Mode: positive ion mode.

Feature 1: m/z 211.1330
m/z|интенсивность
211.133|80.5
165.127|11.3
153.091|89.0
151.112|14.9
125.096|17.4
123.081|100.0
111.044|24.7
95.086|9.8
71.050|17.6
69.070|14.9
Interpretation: The ion is C12H19O3+. Estimated probability 1.00. RT = 282 s.
Peak assignments: 211.133 C12H19O3+ (precursor) | 165.127 C11H17O+ loss of CH2O2 | 153.091 C9H13O2+ loss of C3H6O | 151.112 C10H15O+ loss of C2H4O2 | 125.096 C8H13O+ loss of C4H6O2 | 123.081 C8H11O+ loss of C4H8O2 | 111.044 C6H7O2+ loss of C6H12O | 95.086 C7H11+ loss of C5H8O3 | 71.050 C4H7O+ loss of C8H12O2 | 69.070 C5H9+ loss of C7H10O3

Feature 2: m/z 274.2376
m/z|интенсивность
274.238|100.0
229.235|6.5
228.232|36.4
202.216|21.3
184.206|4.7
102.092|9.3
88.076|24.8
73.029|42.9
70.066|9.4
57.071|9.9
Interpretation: Best ion formula, uncertain: C15H32NO3+. Estimated probability 0.77. RT = 350 s.
Peak assignments: 274.238 C15H32NO3+ (precursor) | 228.232 C14H30NO+ loss of CH2O2 | 202.216 C12H28NO+ loss of C3H4O2 | 184.206 C12H26N+ loss of C3H6O3 | 102.092 C5H12NO+ loss of C10H20O2 | 88.076 C4H10NO+ loss of C11H22O2 | 73.029 C3H5O2+ | 70.066 C4H8N+ | 57.071 C4H9+

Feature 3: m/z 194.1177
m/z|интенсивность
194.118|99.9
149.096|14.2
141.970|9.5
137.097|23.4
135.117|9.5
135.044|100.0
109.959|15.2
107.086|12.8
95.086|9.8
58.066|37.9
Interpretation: The ion is C11H16NO2+. Estimated probability 0.98. RT = 304 s.
Peak assignments: 194.118 C11H16NO2+ (precursor) | 149.096 C10H13O+ loss of CH3NO | 137.097 C9H13O+ loss of C2H3NO | 135.117 C10H15+ loss of CHNO2 | 135.044 C8H7O2+ loss of C3H9N | 107.086 C8H11+ loss of C3H5NO2 | 95.086 C7H11+ loss of C4H5NO2 | 58.066 C3H8N+ loss of C8H8O2

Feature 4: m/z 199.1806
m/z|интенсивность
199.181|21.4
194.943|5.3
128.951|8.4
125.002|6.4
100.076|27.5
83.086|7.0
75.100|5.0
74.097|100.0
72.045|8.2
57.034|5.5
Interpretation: Ion C11H23N2O+, likely [M+H]+ of C11H22N2O; structure open. Estimated probability 0.96. RT = 315 s.
Peak assignments: 199.181 C11H23N2O+ (precursor) | 100.076 C5H10NO+ loss of C6H13N | 83.086 C6H11+ loss of C5H12N2O | 74.097 C4H12N+ loss of C7H11NO | 72.045 C3H6NO+ loss of C8H17N | 57.034 C3H5O+ loss of C8H18N2
Candidates for C11H22N2O [M+H]+, with the chance of each: 45% 3-cyclohexyl-1,1-diethylurea, CCN(CC)C(=O)NC1CCCCC1 | 55% not listed

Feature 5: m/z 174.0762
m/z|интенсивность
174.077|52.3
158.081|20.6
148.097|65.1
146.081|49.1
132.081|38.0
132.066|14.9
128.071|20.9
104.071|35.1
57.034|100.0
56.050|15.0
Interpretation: The ion is C7H12NO4+. Estimated probability 0.98. RT = 291 s.
Peak assignments: 174.077 C7H12NO4+ (precursor) | 146.081 C6H12NO3+ loss of CO | 132.066 C5H10NO3+ loss of C2H2O | 128.071 C6H10NO2+ loss of CH2O2 | 104.071 C4H10NO2+ loss of C3H2O2 | 57.034 C3H5O+ loss of C4H7NO3 | 56.050 C3H6N+ loss of C4H6O4

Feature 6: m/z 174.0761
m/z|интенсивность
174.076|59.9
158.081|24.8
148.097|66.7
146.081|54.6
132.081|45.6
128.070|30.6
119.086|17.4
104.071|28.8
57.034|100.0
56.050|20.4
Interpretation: The ion is C7H12NO4+. Estimated probability 0.98. RT = 316 s.
Peak assignments: 174.076 C7H12NO4+ (precursor) | 146.081 C6H12NO3+ loss of CO | 128.070 C6H10NO2+ loss of CH2O2 | 104.071 C4H10NO2+ loss of C3H2O2 | 57.034 C3H5O+ loss of C4H7NO3 | 56.050 C3H6N+ loss of C4H6O4

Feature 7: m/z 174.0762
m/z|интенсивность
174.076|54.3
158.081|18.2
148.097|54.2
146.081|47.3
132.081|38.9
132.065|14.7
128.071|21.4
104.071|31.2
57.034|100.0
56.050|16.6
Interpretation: The ion is C7H12NO4+. Estimated probability 0.98. RT = 297 s.
Peak assignments: 174.076 C7H12NO4+ (precursor) | 146.081 C6H12NO3+ loss of CO | 132.065 C5H10NO3+ loss of C2H2O | 128.071 C6H10NO2+ loss of CH2O2 | 104.071 C4H10NO2+ loss of C3H2O2 | 57.034 C3H5O+ loss of C4H7NO3 | 56.050 C3H6N+ loss of C4H6O4

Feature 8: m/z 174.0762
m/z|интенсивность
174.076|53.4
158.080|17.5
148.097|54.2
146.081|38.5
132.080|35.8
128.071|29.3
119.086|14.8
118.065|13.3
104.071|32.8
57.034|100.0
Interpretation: The ion is C7H12NO4+. Estimated probability 0.98. RT = 358 s.
Peak assignments: 174.076 C7H12NO4+ (precursor) | 146.081 C6H12NO3+ loss of CO | 128.071 C6H10NO2+ loss of CH2O2 | 104.071 C4H10NO2+ loss of C3H2O2 | 57.034 C3H5O+ loss of C4H7NO3

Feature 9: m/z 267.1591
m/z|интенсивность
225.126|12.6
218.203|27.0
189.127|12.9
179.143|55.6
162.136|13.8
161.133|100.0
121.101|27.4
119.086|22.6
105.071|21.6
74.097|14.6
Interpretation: The ion is C15H23O4+. Estimated probability 1.00. RT = 328 s.
Peak assignments: 189.127 C13H17O+ loss of C2H6O3 | 179.143 C12H19O+ loss of C3H4O3 | 161.133 C12H17+ loss of C3H6O4 | 119.086 C9H11+ loss of C6H12O4 | 105.071 C8H9+ loss of C7H14O4

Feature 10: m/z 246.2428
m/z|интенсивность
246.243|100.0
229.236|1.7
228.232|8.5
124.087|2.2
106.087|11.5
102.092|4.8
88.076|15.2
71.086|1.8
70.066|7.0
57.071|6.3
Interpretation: The ion is C14H32NO2+. Estimated probability 1.00. RT = 320 s.
Peak assignments: 246.243 C14H32NO2+ (precursor) | 228.232 C14H30NO+ loss of H2O | 71.086 C5H11+ loss of C9H21NO2 | 57.071 C4H9+ loss of C10H23NO2

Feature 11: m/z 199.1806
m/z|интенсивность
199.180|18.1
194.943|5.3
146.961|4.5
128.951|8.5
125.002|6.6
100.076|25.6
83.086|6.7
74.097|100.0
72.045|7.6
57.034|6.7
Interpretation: Ion C11H23N2O+, likely [M+H]+ of C11H22N2O; structure open. Likely class: Organic carbonic acids and derivatives. Estimated probability 0.97. RT = 338 s.
Peak assignments: 199.180 C11H23N2O+ (precursor) | 100.076 C5H10NO+ loss of C6H13N | 83.086 C6H11+ loss of C5H12N2O | 74.097 C4H12N+ loss of C7H11NO | 72.045 C3H6NO+ loss of C8H17N | 57.034 C3H5O+ loss of C8H18N2
Candidates for C11H22N2O [M+H]+, with the chance of each: 45% 3-cyclohexyl-1,1-diethylurea, CCN(CC)C(=O)NC1CCCCC1 | 55% not listed

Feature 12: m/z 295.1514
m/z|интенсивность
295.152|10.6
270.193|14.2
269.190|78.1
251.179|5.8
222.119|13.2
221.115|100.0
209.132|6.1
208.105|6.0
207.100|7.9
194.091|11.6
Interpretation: Unassigned. RT = 349 s

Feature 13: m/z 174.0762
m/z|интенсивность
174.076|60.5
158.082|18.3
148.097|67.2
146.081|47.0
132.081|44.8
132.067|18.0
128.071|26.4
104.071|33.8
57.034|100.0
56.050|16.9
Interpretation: The ion is C7H12NO4+. Estimated probability 0.98. RT = 286 s.
Peak assignments: 174.076 C7H12NO4+ (precursor) | 146.081 C6H12NO3+ loss of CO | 128.071 C6H10NO2+ loss of CH2O2 | 104.071 C4H10NO2+ loss of C3H2O2 | 57.034 C3H5O+ loss of C4H7NO3 | 56.050 C3H6N+ loss of C4H6O4

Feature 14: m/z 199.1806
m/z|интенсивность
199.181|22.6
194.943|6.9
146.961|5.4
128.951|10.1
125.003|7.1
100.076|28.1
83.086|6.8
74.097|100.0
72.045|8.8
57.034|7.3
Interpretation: Ion C11H23N2O+, likely [M+H]+ of C11H22N2O; structure open. Estimated probability 0.98. RT = 293 s.
Peak assignments: 199.181 C11H23N2O+ (precursor) | 100.076 C5H10NO+ loss of C6H13N | 83.086 C6H11+ loss of C5H12N2O | 74.097 C4H12N+ loss of C7H11NO | 72.045 C3H6NO+ loss of C8H17N | 57.034 C3H5O+ loss of C8H18N2
Candidates for C11H22N2O [M+H]+, with the chance of each: 45% 3-cyclohexyl-1,1-diethylurea, CCN(CC)C(=O)NC1CCCCC1 | 55% not listed

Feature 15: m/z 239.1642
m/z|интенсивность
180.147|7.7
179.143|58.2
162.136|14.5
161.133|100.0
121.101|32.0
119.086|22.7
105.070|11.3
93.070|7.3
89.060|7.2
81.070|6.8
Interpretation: Ion C14H23O3+, likely [M+H]+ of C14H22O3; structure open. Estimated probability 0.92. RT = 302 s.
Peak assignments: 179.143 C12H19O+ loss of C2H4O2 | 161.133 C12H17+ loss of C2H6O3 | 119.086 C9H11+ loss of C5H12O3 | 105.070 C8H9+ loss of C6H14O3 | 93.070 C7H9+ loss of C7H14O3 | 81.070 C6H9+ loss of C8H14O3

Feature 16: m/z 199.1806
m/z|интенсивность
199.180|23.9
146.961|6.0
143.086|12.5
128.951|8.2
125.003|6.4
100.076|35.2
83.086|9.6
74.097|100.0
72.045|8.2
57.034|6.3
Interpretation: Ion C11H23N2O+, likely [M+H]+ of C11H22N2O; structure open. Estimated probability 0.96. RT = 287 s.
Peak assignments: 199.180 C11H23N2O+ (precursor) | 100.076 C5H10NO+ loss of C6H13N | 83.086 C6H11+ loss of C5H12N2O | 74.097 C4H12N+ loss of C7H11NO | 72.045 C3H6NO+ loss of C8H17N | 57.034 C3H5O+ loss of C8H18N2
Candidates for C11H22N2O [M+H]+, with the chance of each: 45% 3-cyclohexyl-1,1-diethylurea, CCN(CC)C(=O)NC1CCCCC1 | 55% not listed

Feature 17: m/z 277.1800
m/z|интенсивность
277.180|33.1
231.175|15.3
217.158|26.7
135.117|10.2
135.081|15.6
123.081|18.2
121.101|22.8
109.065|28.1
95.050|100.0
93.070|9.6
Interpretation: The ion is C17H25O3+. Estimated probability 1.00. RT = 355 s.
Peak assignments: 277.180 C17H25O3+ (precursor) | 231.175 C16H23O+ loss of CH2O2 | 217.158 C15H21O+ loss of C2H4O2 | 135.117 C10H15+ loss of C7H10O3 | 135.081 C9H11O+ loss of C8H14O2 | 123.081 C8H11O+ loss of C9H14O2 | 109.065 C7H9O+ loss of C10H16O2 | 95.050 C6H7O+ loss of C11H18O2 | 93.070 C7H9+ loss of C10H16O3

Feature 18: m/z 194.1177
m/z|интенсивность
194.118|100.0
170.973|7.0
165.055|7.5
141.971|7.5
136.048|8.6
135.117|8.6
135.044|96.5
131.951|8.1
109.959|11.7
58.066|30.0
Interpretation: The ion is C11H16NO2+. Estimated probability 1.00. RT = 296 s.
Peak assignments: 194.118 C11H16NO2+ (precursor) | 135.117 C10H15+ loss of CHNO2 | 135.044 C8H7O2+ loss of C3H9N | 58.066 C3H8N+ loss of C8H8O2
Candidates for C11H16NO2 [M]+, with the chance of each: 30% (4-carboxyphenyl)methyl-trimethylazanium, C[N+](C)(C)Cc1ccc(C(=O)O)cc1 | 70% not listed

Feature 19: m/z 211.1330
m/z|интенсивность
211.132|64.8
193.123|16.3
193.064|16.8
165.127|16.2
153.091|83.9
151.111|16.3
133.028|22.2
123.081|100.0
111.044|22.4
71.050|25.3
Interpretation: The ion is C12H19O3+. Estimated probability 0.99. RT = 299 s.
Peak assignments: 211.132 C12H19O3+ (precursor) | 193.123 C12H17O2+ loss of H2O | 165.127 C11H17O+ loss of CH2O2 | 153.091 C9H13O2+ loss of C3H6O | 151.111 C10H15O+ loss of C2H4O2 | 123.081 C8H11O+ loss of C4H8O2 | 111.044 C6H7O2+ loss of C6H12O | 71.050 C4H7O+ loss of C8H12O2

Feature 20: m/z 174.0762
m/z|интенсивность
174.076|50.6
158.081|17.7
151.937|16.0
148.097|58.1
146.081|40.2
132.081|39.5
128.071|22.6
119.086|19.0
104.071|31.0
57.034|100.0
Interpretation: The ion is C7H12NO4+. Estimated probability 0.98. RT = 338 s.
Peak assignments: 174.076 C7H12NO4+ (precursor) | 146.081 C6H12NO3+ loss of CO | 128.071 C6H10NO2+ loss of CH2O2 | 104.071 C4H10NO2+ loss of C3H2O2 | 57.034 C3H5O+ loss of C4H7NO3

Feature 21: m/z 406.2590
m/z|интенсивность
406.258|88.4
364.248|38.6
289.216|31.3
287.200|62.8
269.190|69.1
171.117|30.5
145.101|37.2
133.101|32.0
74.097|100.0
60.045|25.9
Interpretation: The ion is C23H36NO5+. Estimated probability 0.97. RT = 305 s.
Peak assignments: 406.258 C23H36NO5+ (precursor) | 289.216 C19H29O2+ loss of C4H7NO3 | 269.190 C19H25O+ loss of C4H11NO4 | 171.117 C13H15+ | 145.101 C11H13+ | 74.097 C4H12N+ | 60.045 C2H6NO+

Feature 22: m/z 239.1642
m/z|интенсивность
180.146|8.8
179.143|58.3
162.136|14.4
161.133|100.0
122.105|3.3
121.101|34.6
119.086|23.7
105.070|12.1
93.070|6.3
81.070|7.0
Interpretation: Ion C14H23O3+, likely [M+H]+ of C14H22O3; structure open. Estimated probability 0.92. RT = 314 s.
Peak assignments: 179.143 C12H19O+ loss of C2H4O2 | 161.133 C12H17+ loss of C2H6O3 | 119.086 C9H11+ loss of C5H12O3 | 105.070 C8H9+ loss of C6H14O3 | 93.070 C7H9+ loss of C7H14O3 | 81.070 C6H9+ loss of C8H14O3

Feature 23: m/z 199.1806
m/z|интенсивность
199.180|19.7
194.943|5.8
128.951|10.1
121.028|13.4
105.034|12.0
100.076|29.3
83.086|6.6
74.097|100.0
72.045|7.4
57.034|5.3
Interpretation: Ion C11H23N2O+, likely [M+H]+ of C11H22N2O; structure open. Estimated probability 0.90. RT = 332 s.
Peak assignments: 199.180 C11H23N2O+ (precursor) | 100.076 C5H10NO+ loss of C6H13N | 83.086 C6H11+ loss of C5H12N2O | 74.097 C4H12N+ loss of C7H11NO | 72.045 C3H6NO+ loss of C8H17N | 57.034 C3H5O+ loss of C8H18N2
Candidates for C11H22N2O [M+H]+, with the chance of each: 20% 3-cyclohexyl-1,1-diethylurea, CCN(CC)C(=O)NC1CCCCC1 | 80% not listed

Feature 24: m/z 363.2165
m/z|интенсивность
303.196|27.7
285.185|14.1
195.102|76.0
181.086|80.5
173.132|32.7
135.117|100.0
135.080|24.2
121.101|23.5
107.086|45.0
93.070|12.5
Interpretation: Ion C21H31O5+, likely [M+H]+ of C21H30O5; structure open. Estimated probability 0.97. RT = 355 s.
Peak assignments: 303.196 C19H27O3+ loss of C2H4O2 | 285.185 C19H25O2+ loss of C2H6O3 | 195.102 C11H15O3+ loss of C10H16O2 | 181.086 C10H13O3+ loss of C11H18O2 | 173.132 C13H17+ loss of C8H14O5 | 135.117 C10H15+ | 135.080 C9H11O+ | 107.086 C8H11+ | 93.070 C7H9+

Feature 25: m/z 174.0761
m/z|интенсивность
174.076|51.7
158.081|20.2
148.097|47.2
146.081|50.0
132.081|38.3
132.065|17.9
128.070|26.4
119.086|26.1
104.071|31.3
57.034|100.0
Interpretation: The ion is C7H12NO4+. Estimated probability 0.98. RT = 322 s.
Peak assignments: 174.076 C7H12NO4+ (precursor) | 146.081 C6H12NO3+ loss of CO | 132.065 C5H10NO3+ loss of C2H2O | 128.070 C6H10NO2+ loss of CH2O2 | 104.071 C4H10NO2+ loss of C3H2O2 | 57.034 C3H5O+ loss of C4H7NO3

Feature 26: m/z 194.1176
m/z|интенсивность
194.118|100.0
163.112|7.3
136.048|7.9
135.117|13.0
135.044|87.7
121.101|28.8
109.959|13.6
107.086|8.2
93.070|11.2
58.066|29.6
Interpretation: The ion is C11H16NO2+. Estimated probability 0.91. RT = 284 s.
Peak assignments: 194.118 C11H16NO2+ (precursor) | 135.117 C10H15+ loss of CHNO2 | 135.044 C8H7O2+ loss of C3H9N | 107.086 C8H11+ loss of C3H5NO2 | 93.070 C7H9+ loss of C4H7NO2 | 58.066 C3H8N+ loss of C8H8O2
Candidates, with the chance of each: 7% (3-carboxyphenyl)methyl-trimethylazanium, C[N+](C)(C)Cc1cccc(C(=O)O)c1 as [M]+ | 5% 1,3-Benzodioxolylbutanamine, CCC(N)Cc1ccc2c(c1)OCO2 as [M+H]+ | 88% not listed

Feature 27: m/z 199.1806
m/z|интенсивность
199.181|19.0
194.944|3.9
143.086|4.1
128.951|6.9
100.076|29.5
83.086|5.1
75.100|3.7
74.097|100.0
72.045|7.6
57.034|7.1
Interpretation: Ion C11H23N2O+, likely [M+H]+ of C11H22N2O; structure open. Estimated probability 0.97. RT = 298 s.
Peak assignments: 199.181 C11H23N2O+ (precursor) | 100.076 C5H10NO+ loss of C6H13N | 83.086 C6H11+ loss of C5H12N2O | 74.097 C4H12N+ loss of C7H11NO | 72.045 C3H6NO+ loss of C8H17N | 57.034 C3H5O+ loss of C8H18N2
Candidates for C11H22N2O [M+H]+, with the chance of each: 45% 3-cyclohexyl-1,1-diethylurea, CCN(CC)C(=O)NC1CCCCC1 | 55% not listed

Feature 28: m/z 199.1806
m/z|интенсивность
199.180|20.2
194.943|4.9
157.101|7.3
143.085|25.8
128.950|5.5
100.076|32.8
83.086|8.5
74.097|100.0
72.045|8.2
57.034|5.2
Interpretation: Ion C11H23N2O+, likely [M+H]+ of C11H22N2O; structure open. Estimated probability 0.95. RT = 304 s.
Peak assignments: 199.180 C11H23N2O+ (precursor) | 100.076 C5H10NO+ loss of C6H13N | 83.086 C6H11+ loss of C5H12N2O | 74.097 C4H12N+ loss of C7H11NO | 72.045 C3H6NO+ loss of C8H17N | 57.034 C3H5O+ loss of C8H18N2
Candidates for C11H22N2O [M+H]+, with the chance of each: 45% 3-cyclohexyl-1,1-diethylurea, CCN(CC)C(=O)NC1CCCCC1 | 55% not listed

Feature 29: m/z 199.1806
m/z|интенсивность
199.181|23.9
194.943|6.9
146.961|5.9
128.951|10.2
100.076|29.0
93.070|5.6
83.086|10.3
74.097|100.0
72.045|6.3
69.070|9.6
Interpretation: Ion C11H23N2O+, likely [M+H]+ of C11H22N2O; structure open. Estimated probability 0.96. RT = 310 s.
Peak assignments: 199.181 C11H23N2O+ (precursor) | 100.076 C5H10NO+ loss of C6H13N | 93.070 C7H9+ loss of C4H14N2O | 83.086 C6H11+ loss of C5H12N2O | 74.097 C4H12N+ loss of C7H11NO | 72.045 C3H6NO+ loss of C8H17N | 69.070 C5H9+ loss of C6H14N2O
Candidates for C11H22N2O [M+H]+, with the chance of each: 45% 3-cyclohexyl-1,1-diethylurea, CCN(CC)C(=O)NC1CCCCC1 | 55% not listed

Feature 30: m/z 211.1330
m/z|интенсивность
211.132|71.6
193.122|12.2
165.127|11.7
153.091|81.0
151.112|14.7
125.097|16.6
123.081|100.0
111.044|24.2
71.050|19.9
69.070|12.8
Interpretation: The ion is C12H19O3+. Estimated probability 1.00. RT = 288 s.
Peak assignments: 211.132 C12H19O3+ (precursor) | 193.122 C12H17O2+ loss of H2O | 165.127 C11H17O+ loss of CH2O2 | 153.091 C9H13O2+ loss of C3H6O | 151.112 C10H15O+ loss of C2H4O2 | 125.097 C8H13O+ loss of C4H6O2 | 123.081 C8H11O+ loss of C4H8O2 | 111.044 C6H7O2+ loss of C6H12O | 71.050 C4H7O+ loss of C8H12O2 | 69.070 C5H9+ loss of C7H10O3

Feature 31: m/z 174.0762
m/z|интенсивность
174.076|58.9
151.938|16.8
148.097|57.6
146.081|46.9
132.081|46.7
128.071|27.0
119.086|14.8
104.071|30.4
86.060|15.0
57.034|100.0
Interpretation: The ion is C7H12NO4+. Estimated probability 0.98. RT = 332 s.
Peak assignments: 174.076 C7H12NO4+ (precursor) | 146.081 C6H12NO3+ loss of CO | 128.071 C6H10NO2+ loss of CH2O2 | 104.071 C4H10NO2+ loss of C3H2O2 | 86.060 C4H8NO+ loss of C3H4O3 | 57.034 C3H5O+ loss of C4H7NO3

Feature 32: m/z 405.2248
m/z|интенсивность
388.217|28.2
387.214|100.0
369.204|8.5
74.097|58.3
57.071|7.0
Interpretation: Ion C21H34NaO6+, likely [M+Na]+ of C21H34O6; structure open. Estimated probability 0.92. RT = 350 s.
Peak assignments: 387.214 C21H32NaO5+ loss of H2O | 57.071 C4H9+

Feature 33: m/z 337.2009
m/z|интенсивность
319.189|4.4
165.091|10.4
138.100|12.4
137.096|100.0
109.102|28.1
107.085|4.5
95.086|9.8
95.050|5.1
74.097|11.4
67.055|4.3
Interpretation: Ion C19H29O5+, likely [M+H]+ of C19H28O5; structure open. Estimated probability 0.74. RT = 323 s.
Peak assignments: 165.091 C10H13O2+ loss of C9H16O3 | 137.096 C9H13O+ | 109.102 C8H13+ | 107.085 C8H11+ | 95.086 C7H11+ | 95.050 C6H7O+ | 67.055 C5H7+

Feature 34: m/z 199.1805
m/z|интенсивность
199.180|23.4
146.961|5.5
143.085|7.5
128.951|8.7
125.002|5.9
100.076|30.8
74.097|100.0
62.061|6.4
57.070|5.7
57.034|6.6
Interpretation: Ion C11H23N2O+, likely [M+H]+ of C11H22N2O; structure open. Estimated probability 0.96. RT = 322 s.
Peak assignments: 199.180 C11H23N2O+ (precursor) | 100.076 C5H10NO+ loss of C6H13N | 74.097 C4H12N+ loss of C7H11NO | 62.061 C2H8NO+ loss of C9H15N | 57.070 C4H9+ loss of C7H14N2O | 57.034 C3H5O+ loss of C8H18N2
Candidates for C11H22N2O [M+H]+, with the chance of each: 45% 3-cyclohexyl-1,1-diethylurea, CCN(CC)C(=O)NC1CCCCC1 | 55% not listed

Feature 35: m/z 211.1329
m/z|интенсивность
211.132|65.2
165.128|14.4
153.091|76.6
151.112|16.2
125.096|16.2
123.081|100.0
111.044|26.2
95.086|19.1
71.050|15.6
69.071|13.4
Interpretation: The ion is C12H19O3+. Estimated probability 1.00. RT = 294 s.
Peak assignments: 211.132 C12H19O3+ (precursor) | 165.128 C11H17O+ loss of CH2O2 | 153.091 C9H13O2+ loss of C3H6O | 151.112 C10H15O+ loss of C2H4O2 | 125.096 C8H13O+ loss of C4H6O2 | 123.081 C8H11O+ loss of C4H8O2 | 111.044 C6H7O2+ loss of C6H12O | 95.086 C7H11+ loss of C5H8O3 | 71.050 C4H7O+ loss of C8H12O2 | 69.071 C5H9+ loss of C7H10O3

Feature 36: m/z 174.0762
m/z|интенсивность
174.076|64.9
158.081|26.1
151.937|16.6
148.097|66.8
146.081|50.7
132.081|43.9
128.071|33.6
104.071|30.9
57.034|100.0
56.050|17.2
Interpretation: The ion is C7H12NO4+. Estimated probability 0.98. RT = 303 s.
Peak assignments: 174.076 C7H12NO4+ (precursor) | 146.081 C6H12NO3+ loss of CO | 128.071 C6H10NO2+ loss of CH2O2 | 104.071 C4H10NO2+ loss of C3H2O2 | 57.034 C3H5O+ loss of C4H7NO3 | 56.050 C3H6N+ loss of C4H6O4

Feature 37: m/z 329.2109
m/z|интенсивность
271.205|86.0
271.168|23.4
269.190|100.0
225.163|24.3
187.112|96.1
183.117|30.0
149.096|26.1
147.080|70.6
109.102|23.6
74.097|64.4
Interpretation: The ion is C21H29O3+. Estimated probability 0.92. RT = 352 s.
Peak assignments: 269.190 C19H25O+ loss of C2H4O2 | 225.163 C17H21+ loss of C4H8O3 | 187.112 C13H15O+ loss of C8H14O2 | 183.117 C14H15+ loss of C7H14O3 | 149.096 C10H13O+ loss of C11H16O2 | 147.080 C10H11O+ loss of C11H18O2 | 109.102 C8H13+

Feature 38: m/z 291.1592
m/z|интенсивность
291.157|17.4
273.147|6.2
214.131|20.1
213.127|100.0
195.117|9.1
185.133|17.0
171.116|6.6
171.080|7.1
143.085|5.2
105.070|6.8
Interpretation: Ion C17H23O4+, likely [M+H]+ of C17H22O4; structure open. Estimated probability 0.96. RT = 316 s.
Peak assignments: 291.157 C17H23O4+ (precursor) | 213.127 C15H17O+ loss of C2H6O3 | 195.117 C15H15+ loss of C2H8O4 | 185.133 C14H17+ loss of C3H6O4 | 171.080 C12H11O+ loss of C5H12O3 | 143.085 C11H11+ loss of C6H12O4 | 105.070 C8H9+ loss of C9H14O4

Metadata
Source given for the study: environmental samples
Mass spectrometer: Q Exactive HF
Study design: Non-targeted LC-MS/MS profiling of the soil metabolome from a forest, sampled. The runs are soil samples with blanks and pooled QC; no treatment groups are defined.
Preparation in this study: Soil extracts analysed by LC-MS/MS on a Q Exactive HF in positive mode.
Setting: forest
Method: positive mode LC-MS/MS, Q Exactive HF
Material: forest soil
Study: Tuebingen Forest Soil Meta-Metabolome
